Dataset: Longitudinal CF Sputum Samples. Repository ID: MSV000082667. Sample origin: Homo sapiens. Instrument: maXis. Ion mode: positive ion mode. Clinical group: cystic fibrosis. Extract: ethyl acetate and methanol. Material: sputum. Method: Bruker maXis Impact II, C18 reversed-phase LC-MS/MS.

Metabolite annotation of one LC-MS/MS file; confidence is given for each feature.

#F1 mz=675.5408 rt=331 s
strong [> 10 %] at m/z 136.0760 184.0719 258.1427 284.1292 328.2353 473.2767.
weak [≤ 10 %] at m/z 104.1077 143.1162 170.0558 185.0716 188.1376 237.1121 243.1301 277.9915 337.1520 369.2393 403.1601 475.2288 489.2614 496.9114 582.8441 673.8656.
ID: Level 3: SM 32:1;O2 | C37H75N2O6P | [M+H]+.
Annotated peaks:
104.1077 C5H14NO+
136.0760 C8H10NO+
337.1520 C13H26N2O6P+
369.2393 C17H38O6P+

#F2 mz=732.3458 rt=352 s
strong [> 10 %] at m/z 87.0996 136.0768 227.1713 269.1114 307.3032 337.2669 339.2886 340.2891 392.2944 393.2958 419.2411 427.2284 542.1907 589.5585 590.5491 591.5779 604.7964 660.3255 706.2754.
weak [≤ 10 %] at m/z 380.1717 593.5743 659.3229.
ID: Formula only (level 4): C39H44F3N7O4, [M+H]+.
Annotated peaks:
136.0768 C5H11FNO2+
227.1713 C10H22F3N2+
339.2886 C21H39O3+

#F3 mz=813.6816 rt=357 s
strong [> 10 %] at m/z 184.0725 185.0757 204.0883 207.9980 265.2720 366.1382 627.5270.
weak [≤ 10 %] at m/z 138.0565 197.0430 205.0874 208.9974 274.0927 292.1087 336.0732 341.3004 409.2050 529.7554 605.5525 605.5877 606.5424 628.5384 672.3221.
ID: Lipid: SM 42:2;O2 (C47H93N2O6P, [M+H]+). Sum composition; the individual chains are not resolved.
Annotated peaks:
204.0883 C11H12N2O2+•
292.1087 C15H19NO3P+
628.5384 C37H75NO4P+

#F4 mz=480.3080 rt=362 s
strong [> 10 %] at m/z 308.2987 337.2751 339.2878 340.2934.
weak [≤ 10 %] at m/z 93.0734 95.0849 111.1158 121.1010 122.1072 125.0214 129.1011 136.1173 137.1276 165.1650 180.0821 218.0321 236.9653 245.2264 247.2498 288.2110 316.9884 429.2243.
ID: [M+H]+ of LPE 18:1, C23H46NO7P (rule-based lipid annotation).
Annotated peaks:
95.0849 C7H11+
111.1158 C8H15+
121.1010 C9H13+
245.2264 C18H29+
339.2878 C21H39O3+

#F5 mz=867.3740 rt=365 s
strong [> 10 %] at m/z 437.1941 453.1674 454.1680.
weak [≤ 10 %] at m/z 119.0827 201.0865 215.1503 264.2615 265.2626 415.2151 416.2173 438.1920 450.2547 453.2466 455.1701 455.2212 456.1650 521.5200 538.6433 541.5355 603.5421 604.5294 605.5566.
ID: Unassigned.

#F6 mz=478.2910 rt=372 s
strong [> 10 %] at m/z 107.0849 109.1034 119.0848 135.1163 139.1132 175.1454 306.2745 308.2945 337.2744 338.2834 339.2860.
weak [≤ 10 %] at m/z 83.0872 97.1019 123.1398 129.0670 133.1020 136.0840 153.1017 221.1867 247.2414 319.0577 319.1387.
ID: Fragments are those of a lysophosphatidylethanolamine. Mass fits LPE 18:2, C23H44NO7P, as [M+H]+.
Annotated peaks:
107.0849 C8H11+
119.0848 C9H11+
135.1163 C10H15+
247.2414 C18H31+
308.2945 C20H38NO+
337.2744 C21H37O3+

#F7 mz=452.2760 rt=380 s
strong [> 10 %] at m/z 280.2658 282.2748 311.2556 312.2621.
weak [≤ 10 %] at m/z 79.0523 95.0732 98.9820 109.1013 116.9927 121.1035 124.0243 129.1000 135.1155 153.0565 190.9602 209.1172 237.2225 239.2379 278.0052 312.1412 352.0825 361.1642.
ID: Lipid: LPE 16:1 (C21H42NO7P, [M+H]+).
Annotated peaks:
109.1013 C8H13+
135.1155 C10H15+
209.1172 C12H17O3+

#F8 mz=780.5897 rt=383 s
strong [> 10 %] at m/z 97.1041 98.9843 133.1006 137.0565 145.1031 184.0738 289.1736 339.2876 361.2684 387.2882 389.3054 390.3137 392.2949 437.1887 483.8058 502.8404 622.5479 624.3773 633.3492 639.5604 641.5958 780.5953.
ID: Ion formula probably C45H83NO7P+.
Annotated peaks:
98.9843 H4O4P+
133.1006 C10H13+
339.2876 C21H39O3+
387.2882 C25H39O3+
389.3054 C25H41O3+
392.2949 C27H38NO+
780.5953 precursor

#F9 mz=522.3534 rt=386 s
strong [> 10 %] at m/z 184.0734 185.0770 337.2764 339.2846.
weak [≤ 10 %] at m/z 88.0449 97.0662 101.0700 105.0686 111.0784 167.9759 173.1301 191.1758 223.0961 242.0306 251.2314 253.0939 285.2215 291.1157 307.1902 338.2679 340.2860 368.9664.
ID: Ion formula C26H53NO7P+; adduct and structure open.
Annotated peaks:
223.0961 C12H15O4+
285.2215 C20H29O+
337.2764 C24H35N+•
338.2679 C20H36NO3+

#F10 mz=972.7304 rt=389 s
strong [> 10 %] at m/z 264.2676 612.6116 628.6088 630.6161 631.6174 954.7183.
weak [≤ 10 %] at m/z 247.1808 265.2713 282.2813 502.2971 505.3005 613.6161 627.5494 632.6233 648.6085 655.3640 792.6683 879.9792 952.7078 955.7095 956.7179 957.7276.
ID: Likely formula C54H101NO13 ([M+H]+, ion C54H102NO13+).
Annotated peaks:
264.2676 C18H34N+
505.3005 C25H45O10+
630.6161 C42H80NO2+
792.6683 C48H90NO7+
954.7183 C54H100NO12+
955.7095 C54H99O13+

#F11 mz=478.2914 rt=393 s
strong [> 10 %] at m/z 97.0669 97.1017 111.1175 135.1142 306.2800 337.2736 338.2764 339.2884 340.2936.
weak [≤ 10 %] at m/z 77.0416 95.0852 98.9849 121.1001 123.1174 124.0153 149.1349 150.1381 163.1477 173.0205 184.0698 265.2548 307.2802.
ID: Ion formula C23H45NO7P+; adduct and structure open.
Annotated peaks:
95.0852 C7H11+
97.1017 C7H13+
121.1001 C9H13+
123.1174 C9H15+
124.0153 C2H7NO3P+
163.1477 C12H19+
173.0205 C3H10O6P+
337.2736 C21H37O3+
339.2884 C21H39O3+

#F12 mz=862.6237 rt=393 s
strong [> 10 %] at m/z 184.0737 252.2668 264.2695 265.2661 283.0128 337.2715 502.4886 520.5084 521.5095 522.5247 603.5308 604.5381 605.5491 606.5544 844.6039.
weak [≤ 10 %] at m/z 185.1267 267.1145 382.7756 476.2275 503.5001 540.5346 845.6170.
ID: Likely formula C46H87NO13 ([M+H]+, ion C46H88NO13+).
Annotated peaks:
252.2668 C17H34N+
337.2715 C21H37O3+
520.5084 C34H66NO2+
522.5247 C34H68NO2+
540.5346 C34H70NO3+
603.5308 C39H71O4+
604.5381 C39H72O4+•
605.5491 C39H73O4+

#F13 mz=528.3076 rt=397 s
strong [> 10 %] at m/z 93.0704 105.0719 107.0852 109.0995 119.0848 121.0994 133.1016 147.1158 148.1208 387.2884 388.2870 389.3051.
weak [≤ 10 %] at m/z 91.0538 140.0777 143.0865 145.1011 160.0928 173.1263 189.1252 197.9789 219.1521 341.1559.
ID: [M+H]+ of LPE 22:5, C27H46NO7P (rule-based lipid annotation).
Annotated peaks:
91.0538 C7H7+
93.0704 C7H9+
107.0852 C8H11+
119.0848 C9H11+
133.1016 C10H13+
145.1011 C11H13+
147.1158 C11H15+
197.9789 C3H5NO7P+
387.2884 C25H39O3+
389.3051 C25H41O3+

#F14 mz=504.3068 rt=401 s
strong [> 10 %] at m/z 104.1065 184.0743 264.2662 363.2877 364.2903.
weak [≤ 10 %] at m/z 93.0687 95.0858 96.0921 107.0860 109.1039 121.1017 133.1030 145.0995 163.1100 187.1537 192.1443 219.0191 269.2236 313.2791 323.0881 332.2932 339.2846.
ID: Ion formula C25H47NO7P+; adduct and structure open.
Annotated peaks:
93.0687 C7H9+
95.0858 C7H11+
104.1065 C5H14NO+
107.0860 C8H11+
121.1017 C9H13+
219.0191 C11H8O3P+
332.2932 C22H38NO+
363.2877 C23H39O3+

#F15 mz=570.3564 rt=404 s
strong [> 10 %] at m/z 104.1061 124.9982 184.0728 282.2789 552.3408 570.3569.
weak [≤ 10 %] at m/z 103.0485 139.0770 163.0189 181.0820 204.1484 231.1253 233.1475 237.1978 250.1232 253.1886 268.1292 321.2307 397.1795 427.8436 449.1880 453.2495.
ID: Level 3: LPC 22:5 | C30H52NO7P | [M+H]+. Double-bond position and branching are not determined.
Annotated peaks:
104.1061 C5H14NO+
250.1232 C17H16NO+
268.1292 C10H23NO5P+
282.2789 C18H36NO+
552.3408 C30H51NO6P+
570.3569 precursor

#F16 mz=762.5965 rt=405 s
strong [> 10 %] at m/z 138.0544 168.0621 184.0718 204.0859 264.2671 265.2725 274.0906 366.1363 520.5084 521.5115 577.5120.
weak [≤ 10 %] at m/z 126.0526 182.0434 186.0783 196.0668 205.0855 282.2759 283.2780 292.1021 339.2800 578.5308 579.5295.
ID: Level 3: PC 34:0 | C42H84NO8P | [M+H]+. Sum composition; the individual chains are not resolved.
Annotated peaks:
138.0544 C7H8NO2+
182.0434 C8H8NO4+
204.0859 C8H14NO5+
205.0855 C12H13O3+
264.2671 C18H34N+
520.5084 C34H66NO2+

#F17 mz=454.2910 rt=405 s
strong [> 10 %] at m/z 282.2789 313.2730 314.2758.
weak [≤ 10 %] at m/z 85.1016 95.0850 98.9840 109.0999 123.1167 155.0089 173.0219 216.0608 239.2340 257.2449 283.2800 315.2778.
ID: Lipid: LPE 16:0 (C21H44NO7P, [M+H]+).
Annotated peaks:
282.2789 C18H36NO+
313.2730 C19H37O3+

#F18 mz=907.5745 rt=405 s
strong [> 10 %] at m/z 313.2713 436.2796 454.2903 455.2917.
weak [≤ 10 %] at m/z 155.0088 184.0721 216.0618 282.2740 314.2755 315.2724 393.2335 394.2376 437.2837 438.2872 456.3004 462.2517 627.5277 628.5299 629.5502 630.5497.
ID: Ion formula C42H89N2O14P2+; adduct and structure open. Likely class: Glycerophospholipids.
Annotated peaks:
313.2713 C19H37O3+
436.2796 C21H43NO6P+
454.2903 C21H45NO7P+

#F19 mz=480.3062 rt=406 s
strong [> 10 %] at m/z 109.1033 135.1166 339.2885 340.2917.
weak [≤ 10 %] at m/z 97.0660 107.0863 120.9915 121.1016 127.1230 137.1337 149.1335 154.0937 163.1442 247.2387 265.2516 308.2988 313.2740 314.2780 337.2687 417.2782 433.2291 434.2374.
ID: lysophosphatidylethanolamine; LPE 18:1; C23H46NO7P; [M+H]+.
Annotated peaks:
121.1016 C9H13+
135.1166 C10H15+
265.2516 C18H33O+
313.2740 C19H37O3+
339.2885 C21H39O3+

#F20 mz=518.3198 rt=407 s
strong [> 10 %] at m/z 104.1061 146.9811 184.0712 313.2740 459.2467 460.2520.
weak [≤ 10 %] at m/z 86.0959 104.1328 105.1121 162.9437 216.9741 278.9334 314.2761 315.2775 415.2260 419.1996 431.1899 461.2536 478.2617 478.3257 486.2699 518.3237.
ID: C24H50NO7P, [M+Na]+: LPC 16:0 or an isomer (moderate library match).
Annotated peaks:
86.0959 C5H12N+
104.1061 C5H14NO+
146.9811 C2H5NaO4P+
313.2740 C19H37O3+
459.2467 C21H41NaO7P+
518.3237 precursor
